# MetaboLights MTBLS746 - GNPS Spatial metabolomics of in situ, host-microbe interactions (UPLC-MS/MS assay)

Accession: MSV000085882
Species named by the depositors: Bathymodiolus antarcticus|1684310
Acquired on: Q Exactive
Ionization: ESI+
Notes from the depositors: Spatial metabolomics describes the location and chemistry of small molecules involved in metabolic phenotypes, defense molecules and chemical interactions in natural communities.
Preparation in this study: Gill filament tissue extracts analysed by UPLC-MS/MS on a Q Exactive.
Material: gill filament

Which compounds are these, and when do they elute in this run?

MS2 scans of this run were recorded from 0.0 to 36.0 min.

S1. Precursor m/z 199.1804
199.1806 | 73% [C11H23N2O+ (precursor)]; 111.1172 | 38% [C8H15+ loss of C3H8N2O]; 110.8592 | 2%; 101.8887 | 2%; 100.0762 | 34% [C5H10NO+ loss of C6H13N]; 83.0860 | 4%; 80.9487 | 2%; 74.0971 | 100% [C4H12N+]; 72.0450 | 2%; 71.0498 | 2%; 69.0706 | 28% [C5H9+]; 68.0780 | 13%; 62.9317 | 2%; 57.0706 | 2%
-> Ion C11H23N2O+, likely [M+H]+ of C11H22N2O; structure open. Class: Organic carbonic acids and derivatives. Eluted at 1.5 min.
Structure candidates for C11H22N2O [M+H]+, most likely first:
  3-cyclohexyl-1,1-diethylurea, CCN(CC)C(=O)NC1CCCCC1: 11%
  something else: 89%

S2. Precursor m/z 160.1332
160.1328 | 100% [C8H18NO2+ (precursor)]; 116.0473 | 1%; 101.0600 | 22% [C5H9O2+ loss of C3H9N]; 88.0762 | 1%; 83.0497 | 2% [C5H7O+ loss of C3H11NO]; 60.0816 | 17% [C3H10N+]; 55.0551 | 2% [C4H7+]
-> Composition C8H18NO2+; not identified further. Eluted at 0.9 min.

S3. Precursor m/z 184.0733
184.0734 | 100% [C5H15NO4P+ (precursor)]; 178.9572 | 1%; 156.9749 | 2%; 141.9794 | 1%; 141.9586 | 1%; 132.0448 | 1%; 129.0302 | 1%; 125.0000 | 14% [C2H6O4P+ loss of C3H9N]; 114.9640 | 2%; 113.9640 | 2%; 95.0856 | 1%; 86.0970 | 29% [C5H12N+ loss of H3PO4]; 73.9609 | 1%; 60.0816 | 7% [C3H10N+]
-> Composition C5H15NO4P+; not identified further. Class: Organonitrogen compounds. Eluted at 1.5 min.

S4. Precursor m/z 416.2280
416.2273 | 20% [C20H34NO8+ (precursor)]; 312.7292 | 5%; 228.8657 | 5%; 216.1232 | 100% [C10H18NO4+]; 202.1075 | 100% [C9H16NO4+]; 176.0925 | 7% [C7H14NO4+]; 159.0653 | 6% [C7H11O4+]; 156.0678 | 5%; 145.0495 | 5% [C6H9O4+]; 140.8216 | 5%; 133.0859 | 6% [C6H13O3+]; 123.1171 | 42% [C9H15+]; 89.0603 | 8% [C4H9O2+]; 76.8735 | 5%
-> Ion C20H34NO8+, likely [M+H]+ of C20H33NO8; structure open. Eluted at 5.2 min.

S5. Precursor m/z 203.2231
203.2230 | 15% [C10H27N4+ (precursor)]; 129.1388 | 100% [C7H17N2+ loss of C3H10N2]; 112.1124 | 50%; 84.0813 | 2%; 72.0814 | 3%; 58.0659 | 2%
-> Composition C10H27N4+; not identified further. Class: Organonitrogen compounds. Eluted at 1.0 min.

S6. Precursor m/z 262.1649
262.1646 | 100% [C12H24NO5+ (precursor)]; 185.0817 | 5% [C9H13O4+ loss of C3H11NO]; 145.0496 | 47% [C6H9O4+]; 116.0532 | 8%; 88.0030 | 4% [C2H2NO3+]; 85.0290 | 86% [C4H5O2+]; 60.0816 | 8% [C3H10N+]; 52.0657 | 3%
-> Level 3: CAR 5:0;O | C12H23NO5 | [M+H]+. Eluted at 1.4 min.

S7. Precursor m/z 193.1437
193.1421 | 12% [C9H21O4+ (precursor)]; 161.0963 | 17%; 137.0598 | 4%; 119.0859 | 8%; 115.0889 | 4%; 73.0655 | 4%; 59.0499 | 100% [C3H7O+]; 57.0343 | 4% [C3H5O+]
-> Ion C9H21O4+, likely [M+H]+ of C9H20O4; structure open. Class: Organooxygen compounds. Eluted at 3.7 min.
Structure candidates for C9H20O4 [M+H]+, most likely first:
  2-[2-(2-hydroxypropoxy)propoxy]propan-1-ol, CC(O)COC(C)COC(C)CO: 22%
  3-[3-(3-hydroxypropoxy)propoxy]propan-1-ol, OCCCOCCCOCCCO: 8%
  1-[2-(2-hydroxypropoxy)propoxy]propan-2-ol, CC(O)COCC(C)OCC(C)O: 3%
  something else: 67%

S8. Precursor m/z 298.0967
298.0967 | 4% [C11H16N5O3S+ (precursor)]; 294.3666 | 3%; 291.8167 | 4%; 145.0316 | 11% [C6H9O2S+]; 136.0618 | 100% [C5H6N5+ protonated adenine]; 132.8726 | 2%; 122.0944 | 2%; 119.1183 | 2%; 101.0737 | 3%; 100.8951 | 2%; 96.8931 | 4%; 61.0114 | 4%
-> Best structure, with high confidence: 5'-methylthioadenosine, CSCC1OC(n2cnc3c(N)ncnc32)C(O)C1O (C11H15N5O3S, [M+H]+). Class: 5'-deoxyribonucleosides. Eluted at 3.0 min.
Structure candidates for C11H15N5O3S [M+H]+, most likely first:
  5'-methylthioadenosine, CSCC1OC(n2cnc3c(N)ncnc32)C(O)C1O: 93%
  something else: 7%

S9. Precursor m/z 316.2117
316.2116 | 32% [C16H30NO5+ (precursor)]; 184.1697 | 3%; 133.0495 | 2%; 128.1073 | 4%; 123.1171 | 23% [C9H15+]; 115.0392 | 3%; 102.0918 | 100% [C5H12NO+]; 62.0608 | 6% [C2H8NO+]
-> Ion C16H30NO5+, likely [M+H]+ of C16H29NO5; structure open. Class: Fatty Acyls. Eluted at 5.0 min.
Structure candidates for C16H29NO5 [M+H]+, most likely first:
  COC(=O)CCC(=O)OCCN1C(C)(C)CC(O)CC1(C)C: 11%
  CC1(C)CC(OC(=O)CCCC(=O)O)CC(C)(C)N1CCO (in silico): 3%
  COC(=O)CCC(=O)OC1CC(C)(C)N(CCO)C(C)(C)C1 (in silico): 3%
  something else: 83%

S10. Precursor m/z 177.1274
177.1274 | 100% [C12H17O+ (precursor)]; 162.1040 | 1%; 159.1169 | 10% [C12H15+ loss of H2O]; 159.0805 | 1%; 149.0961 | 4% [C10H13O+ loss of C2H4]; 149.0233 | 2%; 131.0856 | 3% [C10H11+ loss of C2H6O]; 121.1015 | 1% [C9H13+ loss of C3H4O]; 119.0856 | 2% [C9H11+ loss of C3H6O]; 118.0865 | 1%; 117.0700 | 2% [C9H9+ loss of C3H8O]; 98.9846 | 10%; 91.0546 | 1% [C7H7+ loss of C5H10O]; 59.0500 | 16% [C3H7O+]
-> Composition C12H17O+; not identified further. Eluted at 1.3 min.

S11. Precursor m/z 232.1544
232.1543 | 51% [C11H22NO4+ (precursor)]; 173.0809 | 29% [C8H13O4+ loss of C3H9N]; 144.1021 | 3% [C7H14NO2+ loss of C4H8O2]; 85.0290 | 100% [C4H5O2+]; 60.0816 | 13% [C3H10N+]
-> Lipid CAR 4:0 (C11H22NO4, [M]+), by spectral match. Compound class: acylcarnitine. Eluted at 1.0 min.

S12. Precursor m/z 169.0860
169.0858 | 100% [C9H13O3+ (precursor)]; 151.1118 | 18%; 151.0755 | 48% [C9H11O2+ loss of H2O]; 141.0910 | 20% [C8H13O2+ loss of CO]; 133.1012 | 18%; 127.0756 | 36% [C7H11O2+ loss of C2H2O]; 123.1170 | 29%; 123.0807 | 57% [C8H11O+ loss of CH2O2]; 109.1014 | 19%; 109.0651 | 77% [C7H9O+ loss of C2H4O2]; 107.0859 | 60% [C8H11+ loss of CH2O3]; 95.0860 | 34% [C7H11+ loss of C2H2O3]; 93.0704 | 18% [C7H9+ loss of C2H4O3]; 81.0704 | 27% [C6H9+ loss of C3H4O3]
-> Composition C9H13O3+; not identified further. Eluted at 4.8 min.

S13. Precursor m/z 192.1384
192.1383 | 100% [C12H18NO+ (precursor)]; 162.1359 | 1%; 146.0600 | 1%; 133.0649 | 37% [C9H9O+ loss of C3H9N]; 105.0703 | 1%; 58.0660 | 11% [C3H8N+]
-> Composition C12H18NO+; not identified further. Eluted at 4.7 min.
Structure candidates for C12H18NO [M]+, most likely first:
  (4-acetylphenyl)methyl-trimethylazanium, CC(=O)c1ccc(C[N+](C)(C)C)cc1: 30%
  something else: 70%

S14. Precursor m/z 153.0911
153.0910 | 100% [C9H13O2+ (precursor)]; 135.1169 | 15%; 135.0804 | 59% [C9H11O+ loss of H2O]; 125.0964 | 18% [C8H13O+ loss of CO]; 125.0598 | 18% [C7H9O2+ loss of C2H4]; 111.0808 | 40% [C7H11O+ loss of C2H2O]; 111.0442 | 17% [C6H7O2+ loss of C3H6]; 109.1013 | 13% [C8H13+ loss of CO2]; 107.0858 | 67% [C8H11+ loss of CH2O2]; 107.0493 | 12% [C7H7O+ loss of C2H6O]; 97.0652 | 26% [C6H9O+ loss of C3H4O]; 95.0496 | 55% [C6H7O+ loss of C3H6O]; 93.0703 | 52% [C7H9+ loss of C2H4O2]; 79.0548 | 22% [C6H7+ loss of C3H6O2]
-> Composition C9H13O2+; not identified further. Eluted at 4.9 min.

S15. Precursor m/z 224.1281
224.1280 | 100% [C12H18NO3+ (precursor)]; 200.9724 | 6%; 199.0446 | 10%; 177.9563 | 5%; 167.9937 | 3%; 165.0545 | 40% [C9H9O3+ loss of C3H9N]; 156.9976 | 8%; 156.9824 | 3%; 155.9746 | 10%; 121.0651 | 16% [C8H9O+]; 93.0702 | 9% [C7H9+]; 67.0599 | 11%; 60.0815 | 6% [C3H10N+]; 58.0659 | 12% [C3H8N+]
-> Composition C12H18NO3+; not identified further. Eluted at 5.1 min.

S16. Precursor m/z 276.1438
276.1440 | 24% [C12H22NO6+ (precursor)]; 217.0706 | 4%; 199.0601 | 4%; 186.0761 | 8% [C8H12NO4+ loss of C4H10O2]; 168.0656 | 16%; 144.0656 | 24% [C6H10NO3+]; 138.0550 | 100% [C7H8NO2+]; 126.0551 | 18% [C6H8NO2+]; 103.0393 | 4%; 98.0603 | 5% [C5H8NO+]; 96.0448 | 2%; 85.0290 | 17% [C4H5O2+]; 84.0450 | 3%; 60.0816 | 6% [C3H10N+]
-> Composition C12H22NO6+; not identified further. Eluted at 1.5 min.
Structure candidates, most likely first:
  CC(=O)NC1C(OC2CCC2)OC(CO)C(O)C1O as [M+H]+: 18%
  CC(C)CC(NC(C=O)C(O)C(O)C(O)CO)C(=O)O as [M+H-H2O]+: 9%
  something else: 73%

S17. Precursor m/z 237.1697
191.1066 | 3%; 177.0912 | 2%; 161.1177 | 2%; 117.0913 | 3%; 103.0758 | 22% [C5H11O2+]; 96.8935 | 3%; 59.0499 | 100% [C3H7O+]; 57.0343 | 2%
-> Ion C11H25O5+, likely [M+H]+ of C11H24O5; structure open. Class: Organooxygen compounds. Eluted at 5.4 min.

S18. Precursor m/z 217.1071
217.1073 | 69% [C10H17O5+ (precursor)]; 199.0963 | 11% [C10H15O4+ loss of H2O]; 173.0809 | 89% [C8H13O4+ loss of C2H4O]; 155.0703 | 100% [C8H11O3+ loss of C2H6O2]; 129.0549 | 13% [C6H9O3+ loss of C4H8O2]; 127.0757 | 5% [C7H11O2+ loss of C3H6O3]; 111.0445 | 47% [C6H7O2+]; 105.0373 | 12%; 101.0601 | 7% [C5H9O2+]; 89.0603 | 15% [C4H9O2+]; 89.0424 | 10%; 83.0497 | 6% [C5H7O+]; 71.0862 | 56% [C5H11+]; 57.0707 | 35% [C4H9+]
-> Composition C10H17O5+; not identified further. Eluted at 4.3 min.

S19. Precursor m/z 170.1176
170.1175 | 92% [C9H16NO2+ (precursor)]; 153.0911 | 32% [C9H13O2+ loss of NH3]; 152.1071 | 18% [C9H14NO+ loss of H2O]; 142.1226 | 50% [C8H16NO+ loss of CO]; 135.0804 | 42% [C9H11O+ loss of H2O + NH3]; 125.0963 | 100% [C8H13O+ loss of CH3NO]; 124.1122 | 46% [C8H14N+ loss of CH2O2]; 107.0859 | 75% [C8H11+ loss of CH5NO2]; 97.1016 | 87% [C7H13+ loss of C2H3NO2]; 93.0705 | 15% [C7H9+ loss of C2H7NO2]; 83.0861 | 51% [C6H11+ loss of C3H5NO2]; 81.0706 | 15% [C6H9+ loss of C3H7NO2]; 79.0548 | 25% [C6H7+ loss of C3H9NO2]; 67.0549 | 20% [C5H7+]
-> Composition C9H16NO2+; not identified further. Eluted at 5.4 min.
Structure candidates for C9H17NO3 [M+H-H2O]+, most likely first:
  9-amino-9-oxononanoic acid, NC(=O)CCCCCCCC(=O)O: 10%
  something else: 90%

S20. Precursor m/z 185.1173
185.1174 | 13% [C10H17O3+ (precursor)]; 167.1067 | 100% [C10H15O2+ loss of H2O]; 167.0702 | 16%; 149.0961 | 55% [C10H13O+ loss of 2 H2O]; 139.1117 | 44% [C9H15O+ loss of CH2O2]; 131.0856 | 14% [C10H11+ loss of 3 H2O]; 125.0963 | 11% [C8H13O+ loss of C2H4O2]; 125.0600 | 12% [C7H9O2+ loss of C3H8O]; 121.1014 | 58% [C9H13+ loss of CH2O2 + H2O]; 111.0808 | 11% [C7H11O+ loss of C3H6O2]; 107.0859 | 57% [C8H11+ loss of C2H6O3]; 95.0860 | 13% [C7H11+ loss of C3H6O3]; 93.0704 | 17% [C7H9+ loss of C3H8O3]; 81.0704 | 12% [C6H9+]
-> Ion C10H17O3+, likely [M+H]+ of C10H16O3; structure open. Eluted at 5.5 min.

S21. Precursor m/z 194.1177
194.1177 | 100% [C11H16NO2+ (precursor)]; 191.9407 | 1%; 188.9252 | 1%; 162.0997 | 1%; 149.0596 | 2% [C9H9O2+ loss of C2H7N]; 141.1564 | 1%; 135.0442 | 24% [C8H7O2+ loss of C3H9N]; 113.9640 | 2%; 88.9136 | 1%; 79.9350 | 1%; 69.0827 | 1%; 67.0365 | 1%; 67.0191 | 1%; 58.0659 | 11% [C3H8N+]
-> Ion C11H16NO2+, likely [M+H]+ of C11H15NO2; structure open. Eluted at 1.9 min.
Structure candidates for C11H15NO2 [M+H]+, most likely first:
  1,3-Benzodioxolylbutanamine, CCC(N)Cc1ccc2c(c1)OCO2: 11%
  CNC(C)Cc1cccc(C(=O)O)c1 (in silico): 3%
  something else: 86%

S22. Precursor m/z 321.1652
276.1078 | 27% [C11H18NO7+ loss of C2H7N]; 274.8506 | 3%; 199.0506 | 2%; 197.1292 | 2%; 186.0761 | 46% [C8H12NO4+]; 168.0655 | 59% [C8H10NO3+]; 145.8666 | 2%; 144.0656 | 26% [C6H10NO3+]; 138.0549 | 100% [C7H8NO2+]; 126.0550 | 16% [C6H8NO2+]; 98.9845 | 11%; 98.0606 | 3%; 85.8820 | 2%; 80.9145 | 2%
-> Composition C13H25N2O7+; not identified further. Class: Organooxygen compounds. Eluted at 1.5 min.

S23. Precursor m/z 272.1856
272.1854 | 84% [C14H26NO4+ (precursor)]; 140.1434 | 11% [C9H18N+]; 133.0496 | 2%; 123.1171 | 36% [C9H15+]; 115.0391 | 3%; 84.0812 | 3%; 58.0659 | 100% [C3H8N+]
-> Ion C14H26NO4+, likely [M+H]+ of C14H25NO4; structure open. Class: Fatty Acyls. Eluted at 5.2 min.
Structure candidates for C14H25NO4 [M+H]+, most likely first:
  COC(=O)CCC(=O)OC1CC(C)(C)NC(C)(C)C1: 25%
  CC1(C)CC(OC(=O)CCCC(=O)O)CC(C)(C)N1: 23%
  CC(CC(=O)OC1CC(C)(C)NC(C)(C)C1)C(=O)O: 4%
  something else: 48%

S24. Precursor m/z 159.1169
159.1169 | 100% [C12H15+ (precursor)]; 153.9559 | 4%; 146.9615 | 6%; 135.9452 | 2%; 131.9746 | 4%; 131.0856 | 45% [C10H11+ loss of C2H4]; 128.9510 | 8%; 119.0859 | 6% [C9H11+ loss of C3H4]; 117.0702 | 28% [C9H9+ loss of C3H6]; 113.9639 | 4%; 112.9671 | 2%; 91.0548 | 5% [C7H7+ loss of C5H8]; 85.0288 | 2%; 55.9352 | 3%
-> Composition C12H15+; not identified further. Eluted at 1.2 min.

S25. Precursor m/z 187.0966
187.0966 | 75% [C9H15O4+ (precursor)]; 159.0702 | 39%; 151.0754 | 24% [C9H11O2+ loss of 2 H2O]; 129.0547 | 31% [C6H9O3+ loss of C3H6O]; 127.0753 | 34% [C7H11O2+ loss of C2H4O2]; 123.0807 | 82% [C8H11O+ loss of CH2O2 + H2O]; 119.9753 | 26%; 111.0443 | 33% [C6H7O2+ loss of C3H8O2]; 109.0650 | 22% [C7H9O+ loss of C2H6O3]; 101.0601 | 100% [C5H9O2+ loss of C4H6O2]; 95.0860 | 34% [C7H11+ loss of C2H4O4]; 88.0221 | 65%; 87.0446 | 33% [C4H7O2+]; 81.0704 | 32% [C6H9+]
-> Composition C9H15O4+; not identified further. Eluted at 5.1 min.
Structure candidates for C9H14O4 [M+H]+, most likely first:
  6-oxo-6-prop-2-enoxyhexanoic acid, C=CCOC(=O)CCCCC(=O)O: 14%
  2-methyl-1,4-dioxecane-5,10-dione, CC1COC(=O)CCCCC(=O)O1: 8%
  something else: 78%

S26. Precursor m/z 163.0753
163.0754 | 100% [C10H11O2+ (precursor)]; 145.0650 | 2%; 133.0284 | 2%; 121.1014 | 2%; 121.0650 | 83% [C8H9O+ loss of C2H2O]; 105.0340 | 3%; 89.0601 | 2%; 62.9825 | 17%
-> Composition C10H11O2+; not identified further. Eluted at 1.1 min.

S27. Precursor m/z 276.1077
270.8600 | 3%; 239.8461 | 2%; 226.8935 | 3%; 217.0718 | 2%; 186.0758 | 4% [C8H12NO4+ loss of C3H6O3]; 168.0655 | 13% [C8H10NO3+]; 167.9527 | 2%; 144.0656 | 27% [C6H10NO3+]; 138.0550 | 100% [C7H8NO2+]; 126.0552 | 23% [C6H8NO2+]; 103.0393 | 5% [C4H7O3+]; 97.0286 | 3%; 96.8894 | 3%; 85.0290 | 12% [C4H5O2+]
-> Composition C11H18NO7+; not identified further. Class: Organooxygen compounds. Eluted at 1.4 min.

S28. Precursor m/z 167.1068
167.1066 | 100% [C10H15O2+ (precursor)]; 149.0960 | 52% [C10H13O+ loss of H2O]; 149.0232 | 37%; 139.0752 | 20% [C8H11O2+ loss of C2H4]; 131.0857 | 12% [C10H11+ loss of 2 H2O]; 125.0963 | 22% [C8H13O+ loss of C2H2O]; 125.0598 | 17% [C7H9O2+ loss of C3H6]; 123.0804 | 7% [C8H11O+ loss of C2H4O]; 121.1014 | 41% [C9H13+ loss of CH2O2]; 121.0649 | 12% [C8H9O+ loss of C2H6O]; 109.0651 | 41% [C7H9O+ loss of C3H6O]; 107.0858 | 52% [C8H11+ loss of C2H4O2]; 93.0703 | 19% [C7H9+ loss of C3H6O2]; 79.0547 | 15% [C6H7+ loss of C4H8O2]
-> Composition C10H15O2+; not identified further. Eluted at 4.9 min.
